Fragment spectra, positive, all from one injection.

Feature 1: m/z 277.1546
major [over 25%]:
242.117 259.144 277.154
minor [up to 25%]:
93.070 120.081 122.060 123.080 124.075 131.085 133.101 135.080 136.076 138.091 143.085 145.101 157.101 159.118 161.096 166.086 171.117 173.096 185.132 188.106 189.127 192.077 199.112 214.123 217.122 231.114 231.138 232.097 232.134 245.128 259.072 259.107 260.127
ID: Ion formula C15H21N2O3+; adduct and structure open. (p = 0.99). Retention 4.2 min.
Assigned peaks: 277.154 C15H21N2O3+ precursor | 259.144 C15H19N2O2+ (H2O lost) | 242.117 C15H16NO2+ (H2O + NH3 lost) | 232.134 C14H18NO2+ (CH3NO lost) | 217.122 C14H17O2+ (CH4N2O lost) | 214.123 C14H16NO+ (CH5NO2 lost) | 199.112 C14H15O+ (CH6N2O2 lost) | 189.127 C13H17O+ (C2H4N2O2 lost) | 185.132 C14H17+ (CH4N2O3 lost) | 171.117 C13H15+ | 166.086 C9H12NO2+ | 157.101 C12H13+ | 145.101 C11H13+ | 138.091 C8H12NO+ | 136.076 C8H10NO+ | 135.080 C9H11O+ | 131.085 C10H11+ | 124.075 C7H10NO+ | 123.080 C8H11O+

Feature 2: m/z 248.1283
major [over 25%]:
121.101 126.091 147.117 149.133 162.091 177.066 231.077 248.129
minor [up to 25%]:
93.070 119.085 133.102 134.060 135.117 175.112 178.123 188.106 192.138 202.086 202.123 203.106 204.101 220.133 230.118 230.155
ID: Ion formula C14H18NO3+; adduct and structure open. (p = 1.00). Retention 4.3 min.
Assigned peaks: 248.129 C14H18NO3+ precursor | 230.118 C14H16NO2+ (H2O lost) | 220.133 C13H18NO2+ (CO lost) | 203.106 C13H15O2+ (CH3NO lost) | 202.123 C13H16NO+ (CH2O2 lost) | 192.138 C12H18NO+ (C2O2 lost) | 178.123 C11H16NO+ (C3H2O2 lost) | 175.112 C12H15O+ (C2H3NO2 lost) | 162.091 C10H12NO+ (C4H6O2 lost) | 149.133 C11H17+ (C3HNO3 lost) | 147.117 C11H15+ | 135.117 C10H15+ | 134.060 C8H8NO+ | 126.091 C7H12NO+ | 121.101 C9H13+ | 119.085 C9H11+ | 93.070 C7H9+

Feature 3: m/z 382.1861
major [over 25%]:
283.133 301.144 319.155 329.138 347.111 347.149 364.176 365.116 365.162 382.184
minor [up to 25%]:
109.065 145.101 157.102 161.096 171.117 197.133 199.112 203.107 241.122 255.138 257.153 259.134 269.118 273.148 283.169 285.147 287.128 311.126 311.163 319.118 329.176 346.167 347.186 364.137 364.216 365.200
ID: Ion formula C19H28NO7+; adduct and structure open. (p = 1.00). Retention 4.3 min.
Assigned peaks: 382.184 C19H28NO7+ precursor | 364.176 C19H26NO6+ (H2O lost) | 347.149 C19H23O6+ (H2O + NH3 lost) | 329.138 C19H21O5+ (2 H2O + NH3 lost) | 319.155 C18H23O5+ (CH5NO2 lost) | 319.118 C17H19O6+ (C2H9NO lost) | 301.144 C18H21O4+ (CH7NO3 lost) | 287.128 C17H19O4+ (C2H9NO3 lost) | 283.133 C18H19O3+ (CH9NO4 lost) | 273.148 C17H21O3+ | 269.118 C17H17O3+ | 257.153 C17H21O2+ | 255.138 C17H19O2+ | 241.122 C16H17O2+ | 203.107 C13H15O2+ | 199.112 C14H15O+ | 197.133 C15H17+ | 171.117 C13H15+ | 161.096 C11H13O+ | 157.102 C12H13+ | 145.101 C11H13+ | 109.065 C7H9O+

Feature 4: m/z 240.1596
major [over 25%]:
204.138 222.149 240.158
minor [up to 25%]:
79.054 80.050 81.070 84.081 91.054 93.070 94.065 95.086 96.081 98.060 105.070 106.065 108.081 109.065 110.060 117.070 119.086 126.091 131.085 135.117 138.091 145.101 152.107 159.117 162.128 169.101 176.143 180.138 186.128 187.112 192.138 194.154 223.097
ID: Likely formula C13H21NO3 ([M+H]+, ion C13H22NO3+). (p = 0.71). Retention 4.3 min.
Assigned peaks: 240.158 C13H22NO3+ precursor | 222.149 C13H20NO2+ (H2O lost) | 204.138 C13H18NO+ (2 H2O lost) | 194.154 C12H20NO+ (CH2O2 lost) | 192.138 C12H18NO+ (CH4O2 lost) | 187.112 C13H15O+ (2 H2O + NH3 lost) | 186.128 C13H16N+ (3 H2O lost) | 180.138 C11H18NO+ (C2H4O2 lost) | 176.143 C12H18N+ (CH2O2 + H2O lost) | 169.101 C13H13+ (H9NO3 lost) | 162.128 C11H16N+ (C2H6O3 lost) | 159.117 C12H15+ (CH7NO3 lost) | 152.107 C9H14NO+ (C4H8O2 lost) | 145.101 C11H13+ (C2H9NO3 lost) | 138.091 C8H12NO+ | 135.117 C10H15+ | 131.085 C10H11+ | 126.091 C7H12NO+ | 119.086 C9H11+ | 117.070 C9H9+ | 110.060 C6H8NO+ | 109.065 C7H9O+ | 108.081 C7H10N+ | 106.065 C7H8N+ | 105.070 C8H9+ | 98.060 C5H8NO+ | 96.081 C6H10N+ | 95.086 C7H11+ | 94.065 C6H8N+ | 93.070 C7H9+ | 91.054 C7H7+ | 84.081 C5H10N+ | 81.070 C6H9+ | 80.050 C5H6N+ | 79.054 C6H7+

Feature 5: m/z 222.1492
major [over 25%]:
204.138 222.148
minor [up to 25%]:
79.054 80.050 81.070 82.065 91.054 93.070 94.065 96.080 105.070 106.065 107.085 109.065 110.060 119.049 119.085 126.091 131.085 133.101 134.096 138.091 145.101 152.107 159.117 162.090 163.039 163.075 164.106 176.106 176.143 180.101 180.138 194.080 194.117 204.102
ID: Ion formula C13H20NO2+; adduct and structure open. (p = 1.00). Retention 4.3 min.
Assigned peaks: 222.148 C13H20NO2+ precursor | 204.138 C13H18NO+ (H2O lost) | 180.138 C11H18NO+ (C2H2O lost) | 180.101 C10H14NO2+ (C3H6 lost) | 176.143 C12H18N+ (CH2O2 lost) | 176.106 C11H14NO+ (C2H6O lost) | 164.106 C10H14NO+ (C3H6O lost) | 163.075 C10H11O2+ (C3H9N lost) | 162.090 C10H12NO+ (C3H8O lost) | 159.117 C12H15+ (CH5NO2 lost) | 152.107 C9H14NO+ (C4H6O lost) | 145.101 C11H13+ (C2H7NO2 lost) | 138.091 C8H12NO+ (C5H8O lost) | 134.096 C9H12N+ (C4H8O2 lost) | 133.101 C10H13+ (C3H7NO2 lost) | 131.085 C10H11+ (C3H9NO2 lost) | 126.091 C7H12NO+ (C6H8O lost) | 119.085 C9H11+ | 119.049 C8H7O+ | 110.060 C6H8NO+ | 107.085 C8H11+ | 106.065 C7H8N+ | 105.070 C8H9+ | 96.080 C6H10N+ | 94.065 C6H8N+ | 93.070 C7H9+ | 91.054 C7H7+ | 81.070 C6H9+ | 80.050 C5H6N+ | 79.054 C6H7+

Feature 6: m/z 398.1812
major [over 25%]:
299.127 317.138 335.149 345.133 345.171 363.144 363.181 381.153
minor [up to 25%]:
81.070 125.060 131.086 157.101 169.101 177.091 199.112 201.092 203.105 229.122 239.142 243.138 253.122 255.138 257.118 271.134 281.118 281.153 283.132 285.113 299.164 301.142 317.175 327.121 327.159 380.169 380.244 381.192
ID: Likely formula C19H24O8 ([M+NH4]+, ion C19H28NO8+). (p = 0.94). Retention 4.3 min.
Assigned peaks: 381.153 C19H25O8+ (NH3 lost) | 363.144 C19H23O7+ (H2O + NH3 lost) | 345.133 C19H21O6+ (2 H2O + NH3 lost) | 335.149 C18H23O6+ (CH5NO2 lost) | 317.138 C18H21O5+ (CH7NO3 lost) | 299.127 C18H19O4+ (CH9NO4 lost) | 285.113 C17H17O4+ | 283.132 C18H19O3+ | 271.134 C17H19O3+ | 257.118 C16H17O3+ | 255.138 C17H19O2+ | 253.122 C17H17O2+ | 243.138 C16H19O2+ | 239.142 C17H19O+ | 229.122 C15H17O2+ | 201.092 C13H13O2+ | 199.112 C14H15O+ | 177.091 C11H13O2+ | 169.101 C13H13+ | 157.101 C12H13+ | 131.086 C10H11+ | 125.060 C7H9O2+ | 81.070 C6H9+

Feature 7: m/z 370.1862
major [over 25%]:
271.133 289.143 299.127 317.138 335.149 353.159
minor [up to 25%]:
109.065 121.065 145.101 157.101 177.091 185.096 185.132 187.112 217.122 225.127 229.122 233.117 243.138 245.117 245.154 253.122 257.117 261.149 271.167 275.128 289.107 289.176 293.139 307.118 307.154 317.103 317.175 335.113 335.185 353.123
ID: Likely formula C18H24O7 ([M+NH4]+, ion C18H28NO7+). (p = 0.97). Retention 4.3 min.
Assigned peaks: 353.159 C18H25O7+ (NH3 lost) | 335.149 C18H23O6+ (H2O + NH3 lost) | 317.138 C18H21O5+ (2 H2O + NH3 lost) | 307.154 C17H23O5+ (CH5NO2 lost) | 307.118 C16H19O6+ (C2H9NO lost) | 299.127 C18H19O4+ (H9NO3 lost) | 293.139 C16H21O5+ (C2H7NO2 lost) | 289.143 C17H21O4+ (CH7NO3 lost) | 289.107 C16H17O5+ (C2H11NO2 lost) | 275.128 C16H19O4+ (C2H9NO3 lost) | 271.133 C17H19O3+ (CH9NO4 lost) | 261.149 C16H21O3+ | 257.117 C16H17O3+ | 253.122 C17H17O2+ | 245.154 C16H21O2+ | 245.117 C15H17O3+ | 243.138 C16H19O2+ | 233.117 C14H17O3+ | 229.122 C15H17O2+ | 225.127 C16H17O+ | 217.122 C14H17O2+ | 187.112 C13H15O+ | 185.132 C14H17+ | 185.096 C13H13O+ | 177.091 C11H13O2+ | 157.101 C12H13+ | 145.101 C11H13+ | 121.065 C8H9O+ | 109.065 C7H9O+

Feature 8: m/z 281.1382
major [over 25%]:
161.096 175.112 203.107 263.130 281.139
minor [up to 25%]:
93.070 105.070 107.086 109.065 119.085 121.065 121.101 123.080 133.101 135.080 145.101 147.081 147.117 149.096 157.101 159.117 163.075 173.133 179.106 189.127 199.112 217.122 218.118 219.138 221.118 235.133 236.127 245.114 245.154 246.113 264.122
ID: Likely formula C15H20O5 ([M+H]+, ion C15H21O5+). (p = 0.92). Retention 4.3 min.
Assigned peaks: 281.139 C15H21O5+ precursor | 235.133 C14H19O3+ (CH2O2 lost) | 221.118 C13H17O3+ (C2H4O2 lost) | 219.138 C14H19O2+ (CH2O3 lost) | 217.122 C14H17O2+ (CH2O2 + H2O lost) | 203.107 C13H15O2+ (C2H6O3 lost) | 199.112 C14H15O+ (CH6O4 lost) | 189.127 C13H17O+ (C2H4O4 lost) | 179.106 C11H15O2+ | 175.112 C12H15O+ | 173.133 C13H17+ | 163.075 C10H11O2+ | 161.096 C11H13O+ | 159.117 C12H15+ | 157.101 C12H13+ | 149.096 C10H13O+ | 147.117 C11H15+ | 147.081 C10H11O+ | 145.101 C11H13+ | 135.080 C9H11O+ | 133.101 C10H13+ | 123.080 C8H11O+ | 121.101 C9H13+ | 121.065 C8H9O+ | 119.085 C9H11+ | 109.065 C7H9O+ | 107.086 C8H11+ | 105.070 C8H9+ | 93.070 C7H9+

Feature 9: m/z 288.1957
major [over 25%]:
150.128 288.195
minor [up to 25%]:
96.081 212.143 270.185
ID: Ion formula C18H26NO2+; adduct and structure open. (p = 0.99). Retention 4.4 min.
Assigned peaks: 288.195 C18H26NO2+ precursor | 212.143 C15H18N+ (C3H8O2 lost) | 150.128 C10H16N+ | 96.081 C6H10N+

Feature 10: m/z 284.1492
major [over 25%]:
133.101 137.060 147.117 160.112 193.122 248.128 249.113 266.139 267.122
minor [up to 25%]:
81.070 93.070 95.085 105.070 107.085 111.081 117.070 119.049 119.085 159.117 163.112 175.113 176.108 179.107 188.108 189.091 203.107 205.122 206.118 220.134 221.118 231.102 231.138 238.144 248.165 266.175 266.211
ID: Ion formula C14H22NO5+; adduct and structure open. (p = 0.99). Retention 4.4 min.
Assigned peaks: 267.122 C14H19O5+ (NH3 lost) | 266.139 C14H20NO4+ (H2O lost) | 249.113 C14H17O4+ (H2O + NH3 lost) | 248.128 C14H18NO3+ (2 H2O lost) | 238.144 C13H20NO3+ (CH2O2 lost) | 231.102 C14H15O3+ (2 H2O + NH3 lost) | 221.118 C13H17O3+ (CH5NO2 lost) | 220.134 C13H18NO2+ (CH2O2 + H2O lost) | 206.118 C12H16NO2+ (C2H6O3 lost) | 205.122 C13H17O2+ (CH5NO3 lost) | 203.107 C13H15O2+ (CH7NO3 lost) | 193.122 C12H17O2+ (C2H5NO3 lost) | 189.091 C12H13O2+ (C2H9NO3 lost) | 188.108 C12H14NO+ (C2H8O4 lost) | 179.107 C11H15O2+ | 176.108 C11H14NO+ | 175.113 C12H15O+ | 163.112 C11H15O+ | 160.112 C11H14N+ | 159.117 C12H15+ | 147.117 C11H15+ | 137.060 C8H9O2+ | 133.101 C10H13+ | 119.085 C9H11+ | 119.049 C8H7O+ | 117.070 C9H9+ | 111.081 C7H11O+ | 107.085 C8H11+ | 105.070 C8H9+ | 95.085 C7H11+ | 93.070 C7H9+ | 81.070 C6H9+

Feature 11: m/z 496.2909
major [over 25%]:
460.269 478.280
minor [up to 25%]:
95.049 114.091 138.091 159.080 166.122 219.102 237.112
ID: Ion formula C26H42NO8+; adduct and structure open. (p = 0.99). Retention 4.4 min.
Assigned peaks: 478.280 C26H40NO7+ (H2O lost) | 460.269 C26H38NO6+ (2 H2O lost) | 237.112 C13H17O4+ | 219.102 C13H15O3+ | 159.080 C11H11O+ | 138.091 C8H12NO+ | 114.091 C6H12NO+

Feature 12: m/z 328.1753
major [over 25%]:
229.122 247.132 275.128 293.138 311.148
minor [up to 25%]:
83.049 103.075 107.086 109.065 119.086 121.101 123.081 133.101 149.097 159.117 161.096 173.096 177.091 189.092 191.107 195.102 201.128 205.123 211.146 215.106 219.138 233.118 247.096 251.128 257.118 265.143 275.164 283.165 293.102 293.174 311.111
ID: Likely formula C16H22O6 ([M+NH4]+, ion C16H26NO6+). (p = 0.97). Retention 4.4 min.
Assigned peaks: 311.148 C16H23O6+ (NH3 lost) | 293.138 C16H21O5+ (H2O + NH3 lost) | 275.128 C16H19O4+ (2 H2O + NH3 lost) | 265.143 C15H21O4+ (CH5NO2 lost) | 257.118 C16H17O3+ (H9NO3 lost) | 251.128 C14H19O4+ (C2H7NO2 lost) | 247.132 C15H19O3+ (CH7NO3 lost) | 247.096 C14H15O4+ (C2H11NO2 lost) | 233.118 C14H17O3+ (C2H9NO3 lost) | 229.122 C15H17O2+ (CH9NO4 lost) | 219.138 C14H19O2+ | 215.106 C14H15O2+ | 205.123 C13H17O2+ | 201.128 C14H17O+ | 195.102 C11H15O3+ | 191.107 C12H15O2+ | 177.091 C11H13O2+ | 173.096 C12H13O+ | 161.096 C11H13O+ | 159.117 C12H15+ | 149.097 C10H13O+ | 133.101 C10H13+ | 123.081 C8H11O+ | 121.101 C9H13+ | 119.086 C9H11+ | 109.065 C7H9O+ | 107.086 C8H11+ | 103.075 C5H11O2+ | 83.049 C5H7O+

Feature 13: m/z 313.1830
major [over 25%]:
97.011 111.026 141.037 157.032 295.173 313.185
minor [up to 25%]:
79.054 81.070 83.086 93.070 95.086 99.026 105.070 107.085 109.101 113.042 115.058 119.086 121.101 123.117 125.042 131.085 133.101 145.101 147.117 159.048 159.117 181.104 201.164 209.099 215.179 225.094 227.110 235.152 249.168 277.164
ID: Tentative composition C17H29O3S+. (p = 0.85). Retention 4.5 min.
Assigned peaks: 313.185 C17H29O3S+ precursor | 295.173 C17H27O2S+ (H2O lost) | 249.168 C16H25S+ (CH2O2 + H2O lost) | 235.152 C15H23S+ (C2H6O3 lost) | 227.110 C12H19O2S+ (C5H10O lost) | 225.094 C12H17O2S+ (C5H12O lost) | 215.179 C16H23+ (CH6O3S lost) | 209.099 C12H17OS+ | 201.164 C15H21+ | 181.104 C11H17S+ | 159.117 C12H15+ | 159.048 C7H11O2S+ | 157.032 C7H9O2S+ | 147.117 C11H15+ | 145.101 C11H13+ | 141.037 C7H9OS+ | 133.101 C10H13+ | 131.085 C10H11+ | 125.042 C7H9S+ | 123.117 C9H15+ | 121.101 C9H13+ | 119.086 C9H11+ | 115.058 C6H11S+ | 113.042 C6H9S+ | 111.026 C6H7S+ | 109.101 C8H13+ | 107.085 C8H11+ | 105.070 C8H9+ | 99.026 C5H7S+ | 97.011 C5H5S+ | 95.086 C7H11+ | 93.070 C7H9+ | 83.086 C6H11+ | 81.070 C6H9+ | 79.054 C6H7+

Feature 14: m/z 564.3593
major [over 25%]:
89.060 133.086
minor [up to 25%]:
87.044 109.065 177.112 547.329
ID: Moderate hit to dodecaethylene glycol, OCCOCCOCCOCCOCCOCCOCCOCCOCCOCCOCCOCCO; C24H50O13 as [M+NH4]+. The formula is firmer than the structure. Retention 4.5 min.
Assigned peaks: 177.112 C8H17O4+ | 133.086 C6H13O3+ | 89.060 C4H9O2+ | 87.044 C4H7O2+

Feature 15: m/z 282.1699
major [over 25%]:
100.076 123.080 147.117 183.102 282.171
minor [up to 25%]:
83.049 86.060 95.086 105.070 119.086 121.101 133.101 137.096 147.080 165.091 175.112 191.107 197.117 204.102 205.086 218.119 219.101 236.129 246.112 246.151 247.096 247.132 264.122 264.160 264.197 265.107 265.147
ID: Ion formula C15H24NO4+; adduct and structure open. (p = 1.00). Retention 4.5 min.
Assigned peaks: 282.171 C15H24NO4+ precursor | 264.160 C15H22NO3+ (H2O lost) | 247.132 C15H19O3+ (H2O + NH3 lost) | 236.129 C13H18NO3+ (C2H6O lost) | 219.101 C13H15O3+ (C2H9NO lost) | 205.086 C12H13O3+ (C3H11NO lost) | 204.102 C12H14NO2+ (C3H10O2 lost) | 197.117 C11H17O3+ (C4H7NO lost) | 191.107 C12H15O2+ (C3H9NO2 lost) | 183.102 C10H15O3+ (C5H9NO lost) | 175.112 C12H15O+ | 165.091 C10H13O2+ | 147.117 C11H15+ | 137.096 C9H13O+ | 133.101 C10H13+ | 123.080 C8H11O+ | 121.101 C9H13+ | 100.076 C5H10NO+ | 95.086 C7H11+ | 86.060 C4H8NO+ | 83.049 C5H7O+

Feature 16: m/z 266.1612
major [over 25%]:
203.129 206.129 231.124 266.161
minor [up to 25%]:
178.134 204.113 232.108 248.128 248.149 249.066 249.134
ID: Likely formula C12H19N5O2 ([M+H]+, ion C12H20N5O2+). (p = 0.76). Retention 4.5 min.
Assigned peaks: 266.161 C12H20N5O2+ precursor | 249.134 C12H17N4O2+ (NH3 lost) | 231.124 C12H15N4O+ (H2O + NH3 lost) | 206.129 C11H16N3O+ (CH4N2O lost) | 203.129 C11H15N4+ (CH5NO2 lost) | 178.134 C10H16N3+ (C2H4N2O2 lost)

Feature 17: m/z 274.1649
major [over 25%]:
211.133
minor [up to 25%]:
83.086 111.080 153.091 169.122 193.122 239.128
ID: Ion formula C13H24NO5+; adduct and structure open. (p = 1.00). Retention 4.5 min.
Assigned peaks: 239.128 C13H19O4+ (H2O + NH3 lost) | 211.133 C12H19O3+ (CH5NO2 lost) | 169.122 C10H17O2+ | 153.091 C9H13O2+ | 111.080 C7H11O+ | 83.086 C6H11+

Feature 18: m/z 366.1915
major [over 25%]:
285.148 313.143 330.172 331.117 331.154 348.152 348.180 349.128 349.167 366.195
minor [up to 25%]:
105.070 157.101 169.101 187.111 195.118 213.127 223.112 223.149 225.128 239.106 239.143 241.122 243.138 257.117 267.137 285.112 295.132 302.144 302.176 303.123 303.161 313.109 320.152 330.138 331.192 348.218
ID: Ion formula C19H28NO6+; adduct and structure open. (p = 1.00). Retention 4.6 min.
Assigned peaks: 366.195 C19H28NO6+ precursor | 348.180 C19H26NO5+ (H2O lost) | 331.154 C19H23O5+ (H2O + NH3 lost) | 313.143 C19H21O4+ (2 H2O + NH3 lost) | 303.123 C17H19O5+ (C2H9NO lost) | 295.132 C19H19O3+ (H9NO3 lost) | 285.148 C18H21O3+ (CH7NO3 lost) | 285.112 C17H17O4+ (C2H11NO2 lost) | 267.137 C18H19O2+ (CH9NO4 lost) | 257.117 C16H17O3+ | 243.138 C16H19O2+ | 241.122 C16H17O2+ | 239.143 C17H19O+ | 239.106 C16H15O2+ | 225.128 C16H17O+ | 223.149 C17H19+ | 223.112 C16H15O+ | 213.127 C15H17O+ | 187.111 C13H15O+ | 169.101 C13H13+ | 157.101 C12H13+ | 105.070 C8H9+

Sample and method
Source given for the study: environmental samples
Acquired on: Q Exactive
Study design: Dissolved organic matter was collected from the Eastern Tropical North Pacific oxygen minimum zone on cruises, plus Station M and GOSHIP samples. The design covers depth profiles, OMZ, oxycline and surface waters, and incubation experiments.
Extract: solid phase extraction (PPL), methanol
Material: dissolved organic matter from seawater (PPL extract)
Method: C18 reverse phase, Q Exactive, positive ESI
Data set: Lab ETNP 2017 and 2018
Tags: DOM, marine metabolomes
